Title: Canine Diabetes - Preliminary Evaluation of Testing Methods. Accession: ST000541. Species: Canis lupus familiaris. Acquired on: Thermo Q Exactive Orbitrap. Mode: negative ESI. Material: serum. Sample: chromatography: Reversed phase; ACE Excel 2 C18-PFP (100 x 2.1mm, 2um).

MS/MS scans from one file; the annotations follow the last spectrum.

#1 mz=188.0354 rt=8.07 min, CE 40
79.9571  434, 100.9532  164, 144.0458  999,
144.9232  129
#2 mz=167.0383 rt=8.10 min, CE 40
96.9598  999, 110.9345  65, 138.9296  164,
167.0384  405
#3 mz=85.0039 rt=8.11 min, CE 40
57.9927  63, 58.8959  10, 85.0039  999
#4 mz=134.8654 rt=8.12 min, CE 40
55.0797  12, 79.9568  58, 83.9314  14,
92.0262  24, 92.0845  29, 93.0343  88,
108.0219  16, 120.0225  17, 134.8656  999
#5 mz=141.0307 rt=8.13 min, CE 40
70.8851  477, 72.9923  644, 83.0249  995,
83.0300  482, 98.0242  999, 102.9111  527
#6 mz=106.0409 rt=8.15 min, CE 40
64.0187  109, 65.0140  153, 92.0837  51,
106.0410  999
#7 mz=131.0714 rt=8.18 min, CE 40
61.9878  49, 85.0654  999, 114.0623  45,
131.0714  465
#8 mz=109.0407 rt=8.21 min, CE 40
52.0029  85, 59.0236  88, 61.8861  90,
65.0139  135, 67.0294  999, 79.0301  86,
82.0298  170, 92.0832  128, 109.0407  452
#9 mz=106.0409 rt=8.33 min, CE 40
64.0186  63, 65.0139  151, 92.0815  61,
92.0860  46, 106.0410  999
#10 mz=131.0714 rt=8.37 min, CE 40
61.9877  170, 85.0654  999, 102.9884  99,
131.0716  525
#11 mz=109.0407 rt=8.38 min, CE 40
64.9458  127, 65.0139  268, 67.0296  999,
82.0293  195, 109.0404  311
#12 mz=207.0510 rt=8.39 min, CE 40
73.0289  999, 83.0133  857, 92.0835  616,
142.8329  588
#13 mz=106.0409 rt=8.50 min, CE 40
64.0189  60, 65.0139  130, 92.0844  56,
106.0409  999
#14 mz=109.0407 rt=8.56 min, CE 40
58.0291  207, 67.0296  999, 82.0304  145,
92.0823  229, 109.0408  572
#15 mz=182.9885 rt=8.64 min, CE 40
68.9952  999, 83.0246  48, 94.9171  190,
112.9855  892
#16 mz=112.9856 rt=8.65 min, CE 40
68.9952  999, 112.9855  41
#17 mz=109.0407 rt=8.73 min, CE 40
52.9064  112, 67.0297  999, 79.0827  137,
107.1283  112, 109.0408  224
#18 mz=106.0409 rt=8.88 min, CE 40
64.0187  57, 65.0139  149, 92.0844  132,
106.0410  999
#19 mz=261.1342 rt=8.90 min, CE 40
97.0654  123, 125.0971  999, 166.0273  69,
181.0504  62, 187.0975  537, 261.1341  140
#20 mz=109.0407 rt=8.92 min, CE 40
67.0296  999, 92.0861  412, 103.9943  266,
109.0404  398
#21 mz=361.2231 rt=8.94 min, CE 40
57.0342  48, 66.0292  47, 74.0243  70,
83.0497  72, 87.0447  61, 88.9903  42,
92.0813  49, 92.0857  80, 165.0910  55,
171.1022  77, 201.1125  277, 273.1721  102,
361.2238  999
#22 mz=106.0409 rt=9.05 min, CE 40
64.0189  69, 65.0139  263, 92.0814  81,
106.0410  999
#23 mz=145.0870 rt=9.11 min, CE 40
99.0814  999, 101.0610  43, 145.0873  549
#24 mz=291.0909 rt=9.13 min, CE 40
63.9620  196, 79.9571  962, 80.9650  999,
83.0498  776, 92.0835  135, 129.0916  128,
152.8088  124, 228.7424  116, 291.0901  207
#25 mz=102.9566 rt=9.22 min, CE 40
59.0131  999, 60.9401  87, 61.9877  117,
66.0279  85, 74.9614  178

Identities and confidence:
1 (188.0354): Likely formula C10H7NO3 ([M-H]-, ion C10H6NO3-).
Possible structures for C10H7NO3 [M-H]- (probability): Kynurenic acid, O=C(O)c1cc(=O)c2ccccc2[nH]1: 0.17; alpha-cyano-4-hydroxycinnamic acid, N#CC(=Cc1ccc(O)cc1)C(=O)O: 0.06; 2-cyano-3-(3-hydroxyphenyl)-2-propenoic acid, N#CC(=Cc1cccc(O)c1)C(=O)O: 0.03; other: 0.74
Peak assignments: 144.0458: C9H6NO- (CO2 lost)
2 (167.0383): Likely formula C5H12O4S ([M-H]-, ion C5H11O4S-). Likely class: Organic sulfuric acids and derivatives.
Possible structures for C5H12O4S [M-H]- (probability): 1-pentanol sulfate, CCCCCOS(=O)(=O)O: 0.13; other: 0.87
Peak assignments: 96.9598: HO4S- (C5H10 lost); 167.0384: C5H11O4S- (precursor)
3 (85.0039): Likely formula C2H2N2O2 ([M-H]-, ion C2HN2O2-).
Peak assignments: 57.9927: CNO2- (HCN lost); 85.0039: C2HN2O2- (precursor)
4 (134.8654): No annotation.
5 (141.0307): Composition C5H5N2O3-; not identified further.
Peak assignments: 72.9923: C2HO3- (C3H4N2 lost); 83.0249: C3H3N2O- (C2H2O2 lost); 98.0242: C4H4NO2- (HNCO lost)
6 (106.0409): Likely formula C5H5N3 ([M-H]-, ion C5H4N3-).
Possible structures for C5H5N3 [M-H]- (probability): 2-(1-aminoethylidene)propanedinitrile, CC(N)=C(C#N)C#N: 0.06; CC(CC#N)=NC#N (in silico): 0.05; other: 0.89
Peak assignments: 64.0187: C4H2N- (CH2N2 lost); 65.0140: C3HN2- (C2H3N lost); 106.0410: C5H4N3- (precursor)
7 (131.0714): Composition C6H11O3-; not identified further.
Peak assignments: 85.0654: C5H9O- (CH2O2 lost); 131.0714: C6H11O3- (precursor)
8 (109.0407): Likely formula C5H6N2O ([M-H]-, ion C5H5N2O-).
Possible structures for C5H6N2O [M-H]- (probability): N-[(Z)-2-cyanoethenyl]acetamide, CC(=O)NC=CC#N: 0.43; N-(1-cyanoethenyl)acetamide, C=C(C#N)NC(C)=O: 0.08; other: 0.49
Peak assignments: 65.0139: C3HN2- (C2H4O lost); 67.0294: C3H3N2- (C2H2O lost); 79.0301: C4H3N2- (CH2O lost); 82.0298: C4H4NO- (HCN lost); 109.0407: C5H5N2O- (precursor)
9 (106.0409): Likely formula C5H5N3 ([M-H]-, ion C5H4N3-).
Possible structures for C5H5N3 [M-H]- (probability): 2-(1-aminoethylidene)propanedinitrile, CC(N)=C(C#N)C#N: 0.06; CC(CC#N)=NC#N (in silico): 0.05; other: 0.89
Peak assignments: 64.0186: C4H2N- (CH2N2 lost); 65.0139: C3HN2- (C2H3N lost); 106.0410: C5H4N3- (precursor)
10 (131.0714): Composition C6H11O3-; not identified further.
Peak assignments: 85.0654: C5H9O- (CH2O2 lost); 131.0716: C6H11O3- (precursor)
11 (109.0407): Likely formula C5H6N2O ([M-H]-, ion C5H5N2O-).
Possible structures for C5H6N2O [M-H]- (probability): N-[(Z)-2-cyanoethenyl]acetamide, CC(=O)NC=CC#N: 0.43; N-(1-cyanoethenyl)acetamide, C=C(C#N)NC(C)=O: 0.08; other: 0.49
Peak assignments: 65.0139: C3HN2- (C2H4O lost); 67.0296: C3H3N2- (C2H2O lost); 82.0293: C4H4NO- (HCN lost); 109.0404: C5H5N2O- (precursor)
12 (207.0510): Composition C7H11O7-; not identified further.
Peak assignments: 73.0289: C3H5O2-; 83.0133: C4H3O2-
13 (106.0409): Likely formula C5H5N3 ([M-H]-, ion C5H4N3-).
Possible structures for C5H5N3 [M-H]- (probability): 2-(1-aminoethylidene)propanedinitrile, CC(N)=C(C#N)C#N: 0.06; CC(CC#N)=NC#N (in silico): 0.05; other: 0.89
Peak assignments: 64.0189: C4H2N- (CH2N2 lost); 65.0139: C3HN2- (C2H3N lost); 106.0409: C5H4N3- (precursor)
14 (109.0407): Likely formula C5H6N2O ([M-H]-, ion C5H5N2O-).
Possible structures for C5H6N2O [M-H]- (probability): N-[(Z)-2-cyanoethenyl]acetamide, CC(=O)NC=CC#N: 0.43; N-(1-cyanoethenyl)acetamide, C=C(C#N)NC(C)=O: 0.08; other: 0.49
Peak assignments: 67.0296: C3H3N2- (C2H2O lost); 82.0304: C4H4NO- (HCN lost); 109.0408: C5H5N2O- (precursor)
15 (182.9885): Composition C3HF6O2-; not identified further.
Peak assignments: 68.9952: CF3-; 112.9855: C2F3O2- (CHF3 lost)
16 (112.9856): Composition C2F3O2-; not identified further. Likely class: Carboxylic acids and derivatives. Possibly formed in the source.
Peak assignments: 68.9952: CF3- (CO2 lost); 112.9855: C2F3O2- (precursor)
17 (109.0407): Likely formula C5H6N2O ([M-H]-, ion C5H5N2O-).
Possible structures for C5H6N2O [M-H]- (probability): 1-Acetylimidazole, CC(=O)n1ccnc1: 0.36; other: 0.64
Peak assignments: 67.0297: C3H3N2- (C2H2O lost); 109.0408: C5H5N2O- (precursor)
18 (106.0409): Likely formula C5H5N3 ([M-H]-, ion C5H4N3-).
Possible structures for C5H5N3 [M-H]- (probability): 2-(1-aminoethylidene)propanedinitrile, CC(N)=C(C#N)C#N: 0.06; CC(CC#N)=NC#N (in silico): 0.05; other: 0.89
Peak assignments: 64.0187: C4H2N- (CH2N2 lost); 65.0139: C3HN2- (C2H3N lost); 106.0410: C5H4N3- (precursor)
19 (261.1342): Composition C12H21O6-; not identified further. Likely class: Hydroxy acids and derivatives.
Peak assignments: 97.0654: C6H9O-; 125.0971: C8H13O-; 181.0504: C9H9O4- (C3H12O2 lost); 187.0975: C9H15O4- (C3H6O2 lost); 261.1341: C12H21O6- (precursor)
20 (109.0407): Likely formula C5H6N2O ([M-H]-, ion C5H5N2O-).
Possible structures for C5H6N2O [M-H]- (probability): 1-Acetylimidazole, CC(=O)n1ccnc1: 0.36; other: 0.64
Peak assignments: 67.0296: C3H3N2- (C2H2O lost); 109.0404: C5H5N2O- (precursor)
21 (361.2231): Likely formula C18H34O7 ([M-H]-, ion C18H33O7-).
Peak assignments: 57.0342: C3H5O-; 83.0497: C5H7O-; 87.0447: C4H7O2-; 171.1022: C9H15O3-; 201.1125: C10H17O4-; 361.2238: C18H33O7- (precursor)
22 (106.0409): Likely formula C5H5N3 ([M-H]-, ion C5H4N3-).
Possible structures for C5H5N3 [M-H]- (probability): 2-(1-aminoethylidene)propanedinitrile, CC(N)=C(C#N)C#N: 0.06; CC(CC#N)=NC#N (in silico): 0.05; other: 0.89
Peak assignments: 64.0189: C4H2N- (CH2N2 lost); 65.0139: C3HN2- (C2H3N lost); 106.0410: C5H4N3- (precursor)
23 (145.0870): Composition C7H13O3-; not identified further.
Peak assignments: 99.0814: C6H11O- (CH2O2 lost); 101.0610: C5H9O2- (C2H4O lost); 145.0873: C7H13O3- (precursor)
24 (291.0909): Likely formula C12H20O6S ([M-H]-, ion C12H19O6S-).
Peak assignments: 80.9650: HO3S-; 83.0498: C5H7O-; 129.0916: C7H13O2-; 291.0901: C12H19O6S- (precursor)
25 (102.9566): No confident match or formula.
